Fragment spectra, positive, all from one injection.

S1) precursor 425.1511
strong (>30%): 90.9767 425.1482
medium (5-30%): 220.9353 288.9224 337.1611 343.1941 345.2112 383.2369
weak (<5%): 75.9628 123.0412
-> Unknown. Retention time: 329 s.

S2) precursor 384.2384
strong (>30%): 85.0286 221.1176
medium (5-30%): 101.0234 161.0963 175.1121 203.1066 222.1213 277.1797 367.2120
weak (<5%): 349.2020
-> Ion formula probably C20H34NO6+. (p = 0.72). Retention time: 351 s.
Peaks:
- 85.0286 = C4H5O2+
- 101.0234 = C4H5O3+
- 161.0963 = C11H13O+
- 175.1121 = C12H15O+
- 203.1066 = C13H15O2+
- 221.1176 = C13H17O3+
- 277.1797 = C17H25O3+
- 349.2020 = C20H29O5+ (H2O + NH3 lost)
- 367.2120 = C20H31O6+ (NH3 lost)

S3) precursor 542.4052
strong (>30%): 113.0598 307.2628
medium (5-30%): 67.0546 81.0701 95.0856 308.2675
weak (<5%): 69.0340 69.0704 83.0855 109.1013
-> Likely formula C30H52O7 ([M+NH4]+, ion C30H56NO7+). (p = 0.91). Retention time: 534 s.
Peaks:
- 67.0546 = C5H7+
- 69.0340 = C4H5O+
- 69.0704 = C5H9+
- 81.0701 = C6H9+
- 95.0856 = C7H11+
- 109.1013 = C8H13+
- 113.0598 = C6H9O2+
- 307.2628 = C20H35O2+
Ranked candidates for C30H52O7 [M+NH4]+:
- C=C(C)C(=O)OCCOCCOCCOCCOC(=O)CCCCCCCC=CCC=CCCCCC (in silico) 0.20
- something else 0.80

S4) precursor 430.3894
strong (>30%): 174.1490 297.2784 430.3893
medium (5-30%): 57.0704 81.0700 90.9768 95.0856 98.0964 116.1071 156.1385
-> Likely formula C25H51NO4 ([M+H]+, ion C25H52NO4+). Likely class: Fatty Acyls. (p = 0.92). Retention time: 427 s.
Peaks:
- 57.0704 = C4H9+
- 81.0700 = C6H9+
- 95.0856 = C7H11+
- 98.0964 = C6H12N+
- 116.1071 = C6H14NO+
- 156.1385 = C9H18NO+
- 174.1490 = C9H20NO2+
- 297.2784 = C19H37O2+
- 430.3893 = C25H52NO4+ (precursor)
Ranked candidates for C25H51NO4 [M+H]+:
- CCCCCCCCCCCCCCCC(=O)OC(C)CN(CC(C)O)CC(C)O (in silico) 0.13
- something else 0.87

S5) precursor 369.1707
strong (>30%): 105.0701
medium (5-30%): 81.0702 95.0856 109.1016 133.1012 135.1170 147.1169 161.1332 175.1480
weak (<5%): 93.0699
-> Ion formula C22H25O5+; adduct and structure open. (p = 0.97). Retention time: 307 s.
Peaks:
- 81.0702 = C6H9+
- 93.0699 = C7H9+
- 95.0856 = C7H11+
- 105.0701 = C8H9+
- 109.1016 = C8H13+
- 133.1012 = C10H13+
- 135.1170 = C10H15+
- 147.1169 = C11H15+
- 161.1332 = C12H17+
- 175.1480 = C13H19+
Ranked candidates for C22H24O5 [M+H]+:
- Cc1ccc(C2OCC3OC4COC(c5ccc(C)cc5)OC4C3O2)cc1 (in silico) 0.07
- Cc1ccc(COC2COC3C(OC(=O)c4ccc(C)cc4)COC23)cc1 0.06
- Cc1ccc(C2OCC3OCC4OC(c5ccc(C)cc5)OC4C3O2)cc1 (in silico) 0.03
- something else 0.84

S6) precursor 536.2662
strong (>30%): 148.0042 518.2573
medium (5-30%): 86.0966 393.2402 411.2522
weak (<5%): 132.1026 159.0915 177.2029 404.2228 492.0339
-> Likely formula C26H43NO7S ([M+Na]+, ion C26H43NNaO7S+). Likely class: Steroids and steroid derivatives. (p = 0.97). Retention time: 235 s.
Peaks:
- 86.0966 = C5H12N+
- 148.0042 = C2H7NNaO3S+
- 411.2522 = C24H36NaO4+
- 518.2573 = C26H41NNaO6S+ (H2O lost)

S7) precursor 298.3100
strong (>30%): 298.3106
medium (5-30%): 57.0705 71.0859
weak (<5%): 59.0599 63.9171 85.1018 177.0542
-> Ion formula C19H40NO+; adduct and structure open. (p = 1.00). Retention time: 536 s.
Peaks:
- 57.0705 = C4H9+
- 71.0859 = C5H11+
- 85.1018 = C6H13+
- 298.3106 = C19H40NO+ (precursor)

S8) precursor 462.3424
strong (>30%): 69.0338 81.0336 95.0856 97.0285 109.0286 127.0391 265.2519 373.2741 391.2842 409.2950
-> Likely formula C24H44O7 ([M+NH4]+, ion C24H48NO7+). (p = 0.99). Retention time: 424 s.
Peaks:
- 69.0338 = C4H5O+
- 81.0336 = C5H5O+
- 95.0856 = C7H11+
- 97.0285 = C5H5O2+
- 109.0286 = C6H5O2+
- 127.0391 = C6H7O3+
- 265.2519 = C18H33O+
- 373.2741 = C24H37O3+ (H11NO4 lost)
- 391.2842 = C24H39O4+ (H9NO3 lost)
- 409.2950 = C24H41O5+ (2 H2O + NH3 lost)

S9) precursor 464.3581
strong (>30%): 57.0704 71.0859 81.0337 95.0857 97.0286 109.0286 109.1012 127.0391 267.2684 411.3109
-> Likely formula C24H46O7 ([M+NH4]+, ion C24H50NO7+). (p = 0.99). Retention time: 455 s.
Peaks:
- 57.0704 = C4H9+
- 71.0859 = C5H11+
- 81.0337 = C5H5O+
- 95.0857 = C7H11+
- 97.0286 = C5H5O2+
- 109.0286 = C6H5O2+
- 109.1012 = C8H13+
- 127.0391 = C6H7O3+
- 267.2684 = C18H35O+
- 411.3109 = C24H43O5+ (2 H2O + NH3 lost)
Ranked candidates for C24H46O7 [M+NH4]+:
- CCCCCCCCCCCCCCCCCC(=O)OCC1OC(O)C(O)C(O)C1O 0.19
- CCCCCCCCCCCCCCCCCC(=O)OC1C(O)C(O)C(O)C(O)C1O 0.06
- CCCCCCCCCCCCCCCC(=O)OCC1OC(OCC)C(O)C(O)C1O 0.05
- something else 0.70

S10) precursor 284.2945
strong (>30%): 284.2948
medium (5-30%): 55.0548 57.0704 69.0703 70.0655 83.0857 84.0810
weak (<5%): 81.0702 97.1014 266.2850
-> Likely formula C18H37NO ([M+H]+, ion C18H38NO+). (p = 0.90). Retention time: 545 s.
Peaks:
- 55.0548 = C4H7+
- 57.0704 = C4H9+
- 69.0703 = C5H9+
- 70.0655 = C4H8N+
- 81.0702 = C6H9+
- 83.0857 = C6H11+
- 84.0810 = C5H10N+
- 97.1014 = C7H13+
- 266.2850 = C18H36N+ (H2O lost)
- 284.2948 = C18H38NO+ (precursor)
Ranked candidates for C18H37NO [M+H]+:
- N-octadecylidenehydroxylamine, CCCCCCCCCCCCCCCCCC=NO 0.18
- something else 0.82

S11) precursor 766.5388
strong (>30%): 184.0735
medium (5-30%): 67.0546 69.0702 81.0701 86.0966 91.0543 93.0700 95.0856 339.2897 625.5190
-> Ion formula C43H77NO8P+; adduct and structure open. Likely class: Glycerophospholipids. (p = 0.93). Retention time: 547 s.
Peaks:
- 67.0546 = C5H7+
- 69.0702 = C5H9+
- 81.0701 = C6H9+
- 86.0966 = C5H12N+
- 91.0543 = C7H7+
- 93.0700 = C7H9+
- 95.0856 = C7H11+
- 184.0735 = C5H15NO4P+
- 339.2897 = C21H39O3+
- 625.5190 = C41H69O4+

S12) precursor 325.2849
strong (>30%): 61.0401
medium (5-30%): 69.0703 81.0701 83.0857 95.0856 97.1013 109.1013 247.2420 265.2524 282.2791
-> Ion formula C19H37N2O2+; adduct and structure open. Likely class: Carboximidic acids and derivatives. (p = 1.00). Retention time: 480 s.
Peaks:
- 69.0703 = C5H9+
- 81.0701 = C6H9+
- 83.0857 = C6H11+
- 95.0856 = C7H11+
- 97.1013 = C7H13+
- 109.1013 = C8H13+
- 247.2420 = C18H31+ (CH6N2O2 lost)
- 265.2524 = C18H33O+ (CH4N2O lost)
- 282.2791 = C18H36NO+ (HNCO lost)

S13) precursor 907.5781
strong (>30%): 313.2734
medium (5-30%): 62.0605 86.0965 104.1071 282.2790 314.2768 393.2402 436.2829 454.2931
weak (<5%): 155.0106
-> Ion formula C42H89N2O14P2+; adduct and structure open. Likely class: Glycerophospholipids. (p = 0.97). Retention time: 374 s.
Peaks:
- 62.0605 = C2H8NO+
- 86.0965 = C5H12N+
- 104.1071 = C5H14NO+
- 155.0106 = C3H8O5P+
- 282.2790 = C18H36NO+
- 313.2734 = C19H37O3+
- 436.2829 = C21H43NO6P+
- 454.2931 = C21H45NO7P+

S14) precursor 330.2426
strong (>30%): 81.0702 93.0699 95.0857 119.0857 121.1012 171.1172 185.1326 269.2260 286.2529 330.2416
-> Ion formula C21H32NO2+; adduct and structure open. (p = 0.94). Retention time: 450 s.
Peaks:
- 81.0702 = C6H9+
- 93.0699 = C7H9+
- 95.0857 = C7H11+
- 119.0857 = C9H11+
- 121.1012 = C9H13+
- 171.1172 = C13H15+
- 185.1326 = C14H17+
- 269.2260 = C20H29+ (CH3NO2 lost)
- 286.2529 = C20H32N+ (CO2 lost)
- 330.2416 = C21H32NO2+ (precursor)

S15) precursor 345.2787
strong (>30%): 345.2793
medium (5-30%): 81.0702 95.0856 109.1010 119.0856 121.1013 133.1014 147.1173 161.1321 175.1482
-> Ion formula C23H37O2+; adduct and structure open. (p = 1.00). Retention time: 530 s.
Peaks:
- 81.0702 = C6H9+
- 95.0856 = C7H11+
- 109.1010 = C8H13+
- 119.0856 = C9H11+
- 121.1013 = C9H13+
- 133.1014 = C10H13+
- 147.1173 = C11H15+
- 161.1321 = C12H17+
- 175.1482 = C13H19+
- 345.2793 = C23H37O2+ (precursor)

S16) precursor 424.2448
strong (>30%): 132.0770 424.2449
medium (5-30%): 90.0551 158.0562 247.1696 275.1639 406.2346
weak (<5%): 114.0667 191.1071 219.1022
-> Ion formula probably C21H34N3O6+. Likely class: Carboxylic acids and derivatives. (p = 0.74). Retention time: 240 s.
Peaks:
- 90.0551 = C3H8NO2+
- 132.0770 = C4H10N3O2+
- 158.0562 = C5H8N3O3+
- 219.1022 = C13H15O3+
- 247.1696 = C16H23O2+
- 275.1639 = C17H23O3+
- 406.2346 = C21H32N3O5+ (H2O lost)
- 424.2449 = C21H34N3O6+ (precursor)

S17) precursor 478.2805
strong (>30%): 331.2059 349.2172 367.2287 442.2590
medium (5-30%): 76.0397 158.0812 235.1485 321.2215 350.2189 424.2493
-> Likely formula C26H39NO7 ([M+H]+, ion C26H40NO7+). Likely class: Steroids and steroid derivatives. (p = 0.91). Retention time: 234 s.
Peaks:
- 76.0397 = C2H6NO2+
- 158.0812 = C7H12NO3+
- 235.1485 = C18H19+
- 321.2215 = C23H29O+
- 331.2059 = C24H27O+
- 349.2172 = C24H29O2+
- 367.2287 = C24H31O3+
- 424.2493 = C26H34NO4+ (3 H2O lost)
- 442.2590 = C26H36NO5+ (2 H2O lost)

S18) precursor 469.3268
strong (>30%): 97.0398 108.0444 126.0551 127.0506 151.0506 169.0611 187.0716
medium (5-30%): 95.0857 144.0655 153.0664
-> Ion formula C25H45N2O6+; adduct and structure open. (p = 0.94). Retention time: 435 s.
Peaks:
- 95.0857 = C7H11+
- 97.0398 = C4H5N2O+
- 108.0444 = C6H6NO+
- 126.0551 = C6H8NO2+
- 127.0506 = C5H7N2O2+
- 144.0655 = C6H10NO3+
- 151.0506 = C7H7N2O2+
- 153.0664 = C7H9N2O2+
- 169.0611 = C7H9N2O3+
- 187.0716 = C7H11N2O4+
Ranked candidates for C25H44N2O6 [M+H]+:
- CCCCCCCCC=CCCCCCCCC(=O)OCC1OC2NC(=O)NC2C(O)C1O (in silico) 0.11
- something else 0.89

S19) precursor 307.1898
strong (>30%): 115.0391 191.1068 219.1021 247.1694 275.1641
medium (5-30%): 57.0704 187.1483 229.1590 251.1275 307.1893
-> Ion formula C18H27O4+; adduct and structure open. (p = 0.99). Retention time: 349 s.
Peaks:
- 57.0704 = C4H9+
- 115.0391 = C5H7O3+
- 187.1483 = C14H19+
- 191.1068 = C12H15O2+
- 219.1021 = C13H15O3+ (C5H12O lost)
- 229.1590 = C16H21O+ (C2H6O3 lost)
- 247.1694 = C16H23O2+ (C2H4O2 lost)
- 251.1275 = C14H19O4+ (C4H8 lost)
- 275.1641 = C17H23O3+ (CH4O lost)
- 307.1893 = C18H27O4+ (precursor)

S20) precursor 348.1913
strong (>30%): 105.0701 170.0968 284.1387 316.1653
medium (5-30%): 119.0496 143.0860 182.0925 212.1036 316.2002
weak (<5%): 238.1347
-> Likely formula C18H25N3O4 ([M+H]+, ion C18H26N3O4+). (p = 0.90). Retention time: 211 s.
Peaks:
- 105.0701 = C8H9+
- 119.0496 = C8H7O+
- 143.0860 = C11H11+
- 170.0968 = C12H12N+
- 182.0925 = C8H12N3O2+
- 212.1036 = C9H14N3O3+
- 238.1347 = C15H16N3+
- 284.1387 = C16H18N3O2+ (C2H8O2 lost)
- 316.1653 = C17H22N3O3+ (CH4O lost)

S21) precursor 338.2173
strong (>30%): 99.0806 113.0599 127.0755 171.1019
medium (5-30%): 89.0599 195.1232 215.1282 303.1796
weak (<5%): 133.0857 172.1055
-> Likely formula C15H28O7 ([M+NH4]+, ion C15H32NO7+). Likely class: Fatty Acyls. (p = 0.98). Retention time: 189 s.
Peaks:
- 89.0599 = C4H9O2+
- 99.0806 = C6H11O+
- 113.0599 = C6H9O2+
- 127.0755 = C7H11O2+
- 171.1019 = C9H15O3+
- 195.1232 = C8H19O5+
- 303.1796 = C15H27O6+ (H2O + NH3 lost)
Ranked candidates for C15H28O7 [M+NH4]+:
- CC(=O)CCCCC(=O)OCCOCCOCCOCCO (in silico) 0.14
- CC(=O)CCC(C)C(=O)OCCOCCOCCOCCO (in silico) 0.10
- something else 0.76

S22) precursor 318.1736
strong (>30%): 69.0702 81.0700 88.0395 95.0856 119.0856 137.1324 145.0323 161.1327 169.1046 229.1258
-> Likely formula C15H27NO4S ([M+H]+, ion C15H28NO4S+). Likely class: Carboxylic acids and derivatives. (p = 0.75). Retention time: 258 s.
Peaks:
- 69.0702 = C5H9+
- 81.0700 = C6H9+
- 88.0395 = C3H6NO2+
- 95.0856 = C7H11+
- 119.0856 = C9H11+
- 137.1324 = C10H17+
- 145.0323 = C6H9O2S+
- 161.1327 = C12H17+
- 169.1046 = C10H17S+
- 229.1258 = C12H21O2S+ (C3H7NO2 lost)
Ranked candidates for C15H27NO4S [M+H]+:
- CCCCCCC=CCC(CC(=O)O)SCC(N)C(=O)O (in silico) 0.05
- CCCCCCCC1CC(SCC(N)C(=O)O)CC(=O)O1 (in silico) 0.05
- something else 0.90

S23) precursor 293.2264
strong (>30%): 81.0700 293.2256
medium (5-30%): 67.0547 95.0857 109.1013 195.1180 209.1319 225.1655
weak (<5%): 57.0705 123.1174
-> Ion formula C22H29+; adduct and structure open. (p = 0.95). Retention time: 445 s.
Peaks:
- 57.0705 = C4H9+
- 67.0547 = C5H7+
- 81.0700 = C6H9+
- 95.0857 = C7H11+
- 109.1013 = C8H13+
- 123.1174 = C9H15+
- 195.1180 = C15H15+ (C7H14 lost)
- 209.1319 = C16H17+ (C6H12 lost)
- 293.2256 = C22H29+ (precursor)

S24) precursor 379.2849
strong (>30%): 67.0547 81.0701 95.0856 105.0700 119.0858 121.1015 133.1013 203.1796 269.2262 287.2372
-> Ion formula C23H39O4+; adduct and structure open. Likely class: Glycerolipids. (p = 1.00). Retention time: 442 s.
Peaks:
- 67.0547 = C5H7+
- 81.0701 = C6H9+
- 95.0856 = C7H11+
- 105.0700 = C8H9+
- 119.0858 = C9H11+
- 121.1015 = C9H13+
- 133.1013 = C10H13+
- 203.1796 = C15H23+
- 269.2262 = C20H29+
- 287.2372 = C20H31O+ (C3H8O3 lost)

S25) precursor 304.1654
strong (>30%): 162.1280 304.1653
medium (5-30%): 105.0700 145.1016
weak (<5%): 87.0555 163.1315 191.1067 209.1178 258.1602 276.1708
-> Likely formula C16H21N3O3 ([M+H]+, ion C16H22N3O3+). (p = 0.87). Retention time: 192 s.
Peaks:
- 87.0555 = C3H7N2O+
- 105.0700 = C8H9+
- 145.1016 = C11H13+
- 162.1280 = C11H16N+
- 191.1067 = C12H15O2+
- 209.1178 = C12H17O3+ (C4H5N3 lost)
- 258.1602 = C15H20N3O+ (CH2O2 lost)
- 276.1708 = C15H22N3O2+ (CO lost)
- 304.1653 = C16H22N3O3+ (precursor)

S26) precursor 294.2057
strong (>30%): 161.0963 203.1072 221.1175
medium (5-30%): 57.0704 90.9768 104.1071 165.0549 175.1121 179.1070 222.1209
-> Ion formula C17H28NO3+; adduct and structure open. Likely class: Benzene and substituted derivatives. (p = 1.00). Retention time: 385 s.
Peaks:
- 57.0704 = C4H9+
- 104.1071 = C5H14NO+
- 161.0963 = C11H13O+
- 165.0549 = C9H9O3+
- 175.1121 = C12H15O+
- 179.1070 = C11H15O2+
- 221.1175 = C13H17O3+ (C4H11N lost)

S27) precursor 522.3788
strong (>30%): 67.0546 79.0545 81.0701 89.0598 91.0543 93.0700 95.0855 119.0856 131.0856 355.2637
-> Ion formula probably C30H52NO6+. (p = 0.87). Retention time: 466 s.
Peaks:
- 67.0546 = C5H7+
- 79.0545 = C6H7+
- 81.0701 = C6H9+
- 91.0543 = C7H7+
- 93.0700 = C7H9+
- 95.0855 = C7H11+
- 119.0856 = C9H11+
- 131.0856 = C10H11+

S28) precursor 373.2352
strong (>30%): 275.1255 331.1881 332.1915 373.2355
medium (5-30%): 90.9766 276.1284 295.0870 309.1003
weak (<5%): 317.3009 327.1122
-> Ion formula C21H34NaO4+; adduct and structure open. Another ion of the same compound would help confirm this. (p = 0.92). Retention time: 404 s.
Peaks:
- 275.1255 = C14H20NaO4+ (C7H14 lost)
- 331.1881 = C18H28NaO4+ (C3H6 lost)
- 373.2355 = C21H34NaO4+ (precursor)

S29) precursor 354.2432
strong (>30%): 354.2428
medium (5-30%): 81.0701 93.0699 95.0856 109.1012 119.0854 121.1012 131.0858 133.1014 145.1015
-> Formula only (level 4): ion C23H32NO2+; adduct uncertain. Retention time: 445 s.
Peaks:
- 81.0701 = C6H9+
- 93.0699 = C7H9+
- 95.0856 = C7H11+
- 109.1012 = C8H13+
- 119.0854 = C9H11+
- 121.1012 = C9H13+
- 131.0858 = C10H11+
- 133.1014 = C10H13+
- 145.1015 = C11H13+
- 354.2428 = C23H32NO2+ (precursor)

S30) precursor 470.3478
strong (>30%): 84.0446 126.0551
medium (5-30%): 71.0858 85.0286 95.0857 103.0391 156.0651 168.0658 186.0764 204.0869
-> Ion formula C26H48NO6+; adduct and structure open. (p = 0.94). Retention time: 460 s.
Peaks:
- 71.0858 = C5H11+
- 84.0446 = C4H6NO+
- 85.0286 = C4H5O2+
- 95.0857 = C7H11+
- 103.0391 = C4H7O3+
- 126.0551 = C6H8NO2+
- 156.0651 = C7H10NO3+
- 168.0658 = C8H10NO3+
- 186.0764 = C8H12NO4+
- 204.0869 = C8H14NO5+

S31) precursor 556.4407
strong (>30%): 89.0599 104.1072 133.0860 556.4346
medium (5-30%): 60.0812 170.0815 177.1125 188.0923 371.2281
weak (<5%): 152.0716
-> Ion formula C28H62NO9+; adduct and structure open. Likely class: Organooxygen compounds. (p = 1.00). Retention time: 420 s.
Peaks:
- 89.0599 = C4H9O2+
- 133.0860 = C6H13O3+
- 170.0815 = C8H12NO3+
- 177.1125 = C8H17O4+
- 188.0923 = C8H14NO4+
- 371.2281 = C16H35O9+

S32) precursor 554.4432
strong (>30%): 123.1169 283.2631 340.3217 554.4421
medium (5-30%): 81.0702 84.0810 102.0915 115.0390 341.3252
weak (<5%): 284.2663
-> Ion formula C32H60NO6+; adduct and structure open. Likely class: Fatty Acyls. (p = 0.96). Retention time: 461 s.
Peaks:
- 81.0702 = C6H9+
- 84.0810 = C5H10N+
- 102.0915 = C5H12NO+
- 115.0390 = C5H7O3+
- 123.1169 = C9H15+
- 283.2631 = C18H35O2+
- 340.3217 = C21H42NO2+
- 554.4421 = C32H60NO6+ (precursor)

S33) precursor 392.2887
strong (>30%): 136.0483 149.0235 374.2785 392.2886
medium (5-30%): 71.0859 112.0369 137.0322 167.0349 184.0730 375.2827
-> Likely formula C20H39N3O3 ([M+Na]+, ion C20H39N3NaO3+). (p = 0.96). Retention time: 391 s.
Peaks:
- 71.0859 = C5H11+
- 112.0369 = C3H7NNaO2+
- 136.0483 = C4H7N3NaO+
- 137.0322 = C4H6N2NaO2+
- 149.0235 = C8H5O3+
- 374.2785 = C20H37N3NaO2+ (H2O lost)
- 392.2886 = C20H39N3NaO3+ (precursor)

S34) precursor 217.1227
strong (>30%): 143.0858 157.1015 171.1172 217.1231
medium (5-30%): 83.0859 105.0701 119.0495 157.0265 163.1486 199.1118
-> Ion formula C14H17O2+; adduct and structure open. (p = 0.99). Retention time: 241 s.
Peaks:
- 83.0859 = C6H11+
- 105.0701 = C8H9+
- 119.0495 = C8H7O+ (C6H10O lost)
- 143.0858 = C11H11+ (C3H6O2 lost)
- 157.1015 = C12H13+ (C2H4O2 lost)
- 171.1172 = C13H15+ (CH2O2 lost)
- 199.1118 = C14H15O+ (H2O lost)
- 217.1231 = C14H17O2+ (precursor)
